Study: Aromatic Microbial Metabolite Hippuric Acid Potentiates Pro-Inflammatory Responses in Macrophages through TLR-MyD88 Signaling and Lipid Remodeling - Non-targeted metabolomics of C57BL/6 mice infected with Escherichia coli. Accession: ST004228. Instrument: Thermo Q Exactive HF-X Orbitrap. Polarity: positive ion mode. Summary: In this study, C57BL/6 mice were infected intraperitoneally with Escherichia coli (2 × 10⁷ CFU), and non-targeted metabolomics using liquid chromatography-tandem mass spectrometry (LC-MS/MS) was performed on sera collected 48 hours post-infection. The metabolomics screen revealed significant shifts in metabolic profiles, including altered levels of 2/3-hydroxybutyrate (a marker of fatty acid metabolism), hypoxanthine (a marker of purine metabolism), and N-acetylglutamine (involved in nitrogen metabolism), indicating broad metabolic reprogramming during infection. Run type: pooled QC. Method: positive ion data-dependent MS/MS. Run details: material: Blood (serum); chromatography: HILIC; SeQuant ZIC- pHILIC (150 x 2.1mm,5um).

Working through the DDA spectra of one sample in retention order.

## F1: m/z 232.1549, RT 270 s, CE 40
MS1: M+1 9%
major, 30-100%: [85.029 [C4H5O2+ (loss of C7H17NO2)],232.155 [C11H22NO4+ precursor]]
moderate, 5-30%: [173.081 [C8H13O4+ (loss of C3H9N)],60.081 [C3H10N+ (loss of C8H12O4)]]
minor, 0-5%: [144.103 [C7H14NO2+ (loss of C4H8O2)]]
Lipid CAR 4:0 (C11H22NO4, [M]+), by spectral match.

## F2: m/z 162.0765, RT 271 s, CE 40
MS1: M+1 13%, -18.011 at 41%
major, 30-100%: [76.040 [C2H6NO2+ (loss of C4H6O2)],105.034,83.049 [C5H7O+ (loss of CH5NO3)],114.073,87.044 [C4H7O2+ (loss of C2H5NO2)]]
moderate, 5-30%: [71.049 [C4H7O+ (loss of C2H5NO3)],144.066 [C6H10NO3+ (loss of H2O)],69.034 [C4H5O+ (loss of C2H7NO3)],102.055 [C4H8NO2+ (loss of C2H4O2)],162.077 [C6H12NO4+ precursor],74.024 [C2H4NO2+ (loss of C4H8O2)],103.039 [C4H7O3+ (loss of C2H5NO)],74.060 [C3H8NO+ (loss of C3H4O3)],84.044 [C4H6NO+ (loss of C2H6O3)]]
Likely formula C6H11NO4 ([M+H]+, ion C6H12NO4+). Class: Carboxylic acids and derivatives. (p = 0.93).
Candidates for C6H11NO4 [M+H]+, with the chance of each: 3-hydroxybutyroyl glycine, CC(O)CC(=O)NCC(=O)O: 14% | not listed: 86%

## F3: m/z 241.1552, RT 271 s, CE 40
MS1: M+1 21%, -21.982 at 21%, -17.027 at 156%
major, 30-100%: [241.155 [C12H21N2O3+ precursor],171.113 [C8H15N2O2+ (loss of C4H6O)],125.108 [C7H13N2+ (loss of C5H8O3)]]
moderate, 5-30%: [126.092 [C7H12NO+ (loss of C5H9NO2)],181.086 [C10H13O3+ (loss of C2H8N2)],58.065 [C3H8N+ (loss of C9H13NO3)]]
minor, 0-5%: [71.049 [C4H7O+ (loss of C8H14N2O2)],126.067,84.081 [C5H10N+ (loss of C7H11NO3)],135.080 [C9H11O+ (loss of C3H10N2O2)],172.097 [C8H14NO3+ (loss of C4H7N)],131.118 [C6H15N2O+ (loss of C6H6O2)],88.076 [C4H10NO+ (loss of C8H11NO2)],128.107 [C7H14NO+ (loss of C5H7NO2)]]
Ion formula probably C12H21N2O3+. (p = 0.78)

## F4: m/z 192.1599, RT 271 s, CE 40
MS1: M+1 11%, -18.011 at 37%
major, 30-100%: [192.160 [C9H22NO3+ precursor],174.149 [C9H20NO2+ (loss of H2O)],98.097 [C6H12N+ (loss of C3H10O3)],119.050]
moderate, 5-30%: [156.139 [C9H18NO+ (loss of 2 H2O)],116.107 [C6H14NO+ (loss of C3H8O2)],59.049 [C3H7O+ (loss of C6H15NO2)],146.061,133.066,100.045,105.070 [C8H9+ (loss of CH13NO3)],165.139]
minor, 0-5%: [174.076,71.049 [C4H7O+ (loss of C5H15NO2)]]
Likely formula C9H21NO3 ([M+H]+, ion C9H22NO3+). (p = 0.99).
Candidates for C9H21NO3 [M+H]+, with the chance of each: Triisopropanolamine, CC(O)CN(CC(C)O)CC(C)O: 29% | not listed: 71%

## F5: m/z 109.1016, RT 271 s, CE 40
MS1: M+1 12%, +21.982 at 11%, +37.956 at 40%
major, 30-100%: [109.102 [C8H13+ precursor],67.055 [C5H7+ (loss of C3H6)],81.070 [C6H9+ (loss of C2H4)]]
moderate, 5-30%: [81.026]
Composition C8H13+; not identified further. (p = 0.94)

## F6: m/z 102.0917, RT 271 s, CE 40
major, 30-100%: [102.092 [C5H12NO+ precursor],60.081 [C3H10N+ (loss of C2H2O)]]
moderate, 5-30%: [84.081 [C5H10N+ (loss of H2O)],74.097 [C4H12N+ (loss of CO)],58.066 [C3H8N+ (loss of C2H4O)],59.061,85.089,74.060 [C3H8NO+ (loss of C2H4)],59.073,54.008]
minor, 0-5%: [58.935]
Composition C5H12NO+; not identified further. (p = 1.00)

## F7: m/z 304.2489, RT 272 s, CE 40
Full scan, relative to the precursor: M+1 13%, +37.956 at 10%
major, 30-100%: [111.117 [C8H15+ (loss of C8H19NO4)],91.055 [C7H7+],69.070 [C5H9+],212.238 [C14H30N+ (loss of C2H4O4)]]
moderate, 5-30%: [199.170 [C12H23O2+ (loss of C4H11NO2)],58.066,85.029 [C4H5O2+],181.791]
Composition C16H34NO4+; not identified further. Class: Carboxylic acids and derivatives. (p = 0.99)

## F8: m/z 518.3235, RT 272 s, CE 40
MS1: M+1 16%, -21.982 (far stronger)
major, 30-100%: [104.107 [C5H14NO+],518.324 [C24H50NNaO7P+ precursor],459.250 [C21H41NaO7P+ (loss of C3H9N)]]
moderate, 5-30%: [86.097 [C5H12N+],146.982 [C2H5NaO4P+],184.074,313.274 [C19H37O3+],60.081]
minor, 0-5%: [71.086,71.073,154.936,148.987,265.709]
LPC 16:0, C24H50NO7P, [M+Na]+ (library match).

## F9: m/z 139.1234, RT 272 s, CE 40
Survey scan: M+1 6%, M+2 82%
major, 30-100%: [139.123 [C8H15N2+ precursor]]
moderate, 5-30%: [111.092 [C6H11N2+ (loss of C2H4)],98.097 [C6H12N+ (loss of C2H3N)]]
minor, 0-5%: [70.065 [C4H8N+ (loss of C4H7N)],110.084,81.070 [C6H9+ (loss of C2H6N2)],122.024]
Composition C8H15N2+; not identified further. (p = 1.00)

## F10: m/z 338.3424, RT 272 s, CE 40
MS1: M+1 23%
major, 30-100%: [338.342 [C22H44NO+ precursor],83.086 [C6H11+]]
moderate, 5-30%: [69.070 [C5H9+],97.102 [C7H13+],321.316 [C22H41O+ (loss of NH3)],57.070 [C4H9+],55.055 [C4H7+],109.101 [C8H13+],95.086 [C7H11+],81.070 [C6H9+],71.086 [C5H11+],303.305 [C22H39+ (loss of H2O + NH3)],111.117 [C8H15+],86.060]
C22H43NO, [M+H]+: FA 22:1 amide or an isomer (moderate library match). Double-bond position and branching are not determined.

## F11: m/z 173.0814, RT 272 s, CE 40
major, 30-100%: [173.082 [C8H13O4+ precursor],111.044 [C6H7O2+ (loss of C2H6O2)],155.071 [C8H11O3+ (loss of H2O)]]
moderate, 5-30%: [83.050 [C5H7O+ (loss of C3H6O3)],101.060 [C5H9O2+ (loss of C3H4O2)],87.055,85.029 [C4H5O2+ (loss of C4H8O2)],55.055 [C4H7+ (loss of C4H6O4)],130.160,113.035,57.070 [C4H9+ (loss of C4H4O4)],130.062,127.076 [C7H11O2+ (loss of CH2O2)],117.970]
Composition C8H13O4+; not identified further. May be an in-source fragment. (p = 1.00)

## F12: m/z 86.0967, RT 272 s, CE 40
major, 30-100%: [86.097 [C5H12N+ precursor],71.073]
moderate, 5-30%: [58.066 [C3H8N+ (loss of C2H4)],56.050 [C3H6N+ (loss of C2H6)]]
Composition C5H12N+; not identified further. May be an in-source fragment. (p = 1.00)

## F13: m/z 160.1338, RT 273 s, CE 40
major, 30-100%: [160.135 [C8H18NO2+ precursor],83.049 [C5H7O+ (loss of C3H11NO)],71.049 [C4H7O+ (loss of C4H11NO)],116.107 [C6H14NO+ (loss of C2H4O)],72.044 [C3H6NO+ (loss of C5H12O)],114.128 [C7H16N+ (loss of CH2O2)]]
moderate, 5-30%: [142.124 [C8H16NO+ (loss of H2O)],100.076 [C5H10NO+ (loss of C3H8O)],72.081 [C4H10N+ (loss of C4H8O2)],60.081 [C3H10N+ (loss of C5H8O2)],145.101,100.112 [C6H14N+ (loss of C2H4O2)],119.071,142.087]
Composition C8H18NO2+; not identified further. (p = 0.99)

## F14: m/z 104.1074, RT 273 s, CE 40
major, 30-100%: [104.107 [C5H14NO+ precursor]]
moderate, 5-30%: [60.081 [C3H10N+ (loss of C2H4O)]]
minor, 0-5%: [58.066 [C3H8N+ (loss of C2H6O)],86.060,55.001]
Composition C5H14NO+; not identified further. Class: Organonitrogen compounds. May be an in-source fragment. (p = 1.00)

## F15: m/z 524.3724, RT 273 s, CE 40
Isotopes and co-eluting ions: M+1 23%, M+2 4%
major, 30-100%: [184.074 [C5H15NO4P+],104.107 [C5H14NO+],524.372 [C26H55NO7P+ precursor],86.097 [C5H12N+]]
moderate, 5-30%: [125.000 [C2H6O4P+],60.081 [C3H10N+],506.362 [C26H53NO6P+ (loss of H2O)]]
minor, 0-5%: [71.073,98.984]
Fragments are those of a lysophosphatidylcholine. Mass fits LPC 18:0, C26H54NO7P, as [M+H]+.

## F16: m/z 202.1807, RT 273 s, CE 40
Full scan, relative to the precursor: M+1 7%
major, 30-100%: [202.181 [C11H24NO2+ precursor],102.092 [C5H12NO+ (loss of C6H12O)]]
moderate, 5-30%: [62.060 [C2H8NO+ (loss of C9H16O)],85.065 [C5H9O+ (loss of C6H15NO)]]
minor, 0-5%: [123.117 [C9H15+ (loss of C2H9NO2)],84.081 [C5H10N+ tetrahydropyridinium (piperidine type)],57.070,81.070 [C6H9+ (loss of C5H15NO2)],146.118 [C7H16NO2+ (loss of C4H8)],83.086 [C6H11+ (loss of C5H13NO2)]]
Putatively 4-Hydroxy-1-(2-hydroxyethyl)-2,2,6,6-tetramethylpiperidine (C11H23NO2, [M+H]+): CC1(C)CC(O)CC(C)(C)N1CCO

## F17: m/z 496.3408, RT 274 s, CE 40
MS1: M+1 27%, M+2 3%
major, 30-100%: [184.074 [C5H15NO4P+],104.107 [C5H14NO+],86.097 [C5H12N+],496.341 [C24H51NO7P+ precursor]]
moderate, 5-30%: [125.000 [C2H6O4P+],60.081 [C3H10N+],478.331 [C24H49NO6P+ (loss of H2O)]]
minor, 0-5%: [71.073,313.274,98.984,57.070]
lysophosphatidylcholine; LPC 16:0; C24H50NO7P; [M+H]+. Branching and the place of the chain on the backbone are not determined.

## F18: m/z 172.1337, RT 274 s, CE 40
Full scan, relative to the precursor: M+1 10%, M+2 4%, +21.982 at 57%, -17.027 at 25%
major, 30-100%: [109.102 [C8H13+ (loss of CH5NO2)],67.055 [C5H7+ (loss of C4H11NO2)],126.111]
moderate, 5-30%: [155.107 [C9H15O2+ (loss of NH3)],95.086 [C7H11+ (loss of C2H7NO2)],126.091,81.070 [C6H9+ (loss of C3H9NO2)],125.107,111.044,154.087,119.086 [C9H11+ (loss of 2 H2O + NH3)],57.070 [C4H9+ (loss of C5H9NO2)],55.055 [C4H7+ (loss of C5H11NO2)],59.049 [C3H7O+ (loss of C6H11NO)]]
Composition C9H18NO2+; not identified further. (p = 1.00)

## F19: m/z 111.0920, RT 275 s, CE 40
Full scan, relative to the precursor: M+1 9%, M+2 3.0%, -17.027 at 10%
major, 30-100%: [111.092 [C6H11N2+ precursor]]
moderate, 5-30%: [70.065 [C4H8N+ (loss of C2H3N)],70.040]
minor, 0-5%: [83.061 [C4H7N2+ (loss of C2H4)],88.005,69.070 [C5H9+ (loss of CH2N2)],82.053]
Composition C6H11N2+; not identified further. (p = 0.99)

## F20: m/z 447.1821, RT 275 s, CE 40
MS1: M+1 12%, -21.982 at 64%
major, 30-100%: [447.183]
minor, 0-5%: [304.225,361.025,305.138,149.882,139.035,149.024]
No confident match or formula.
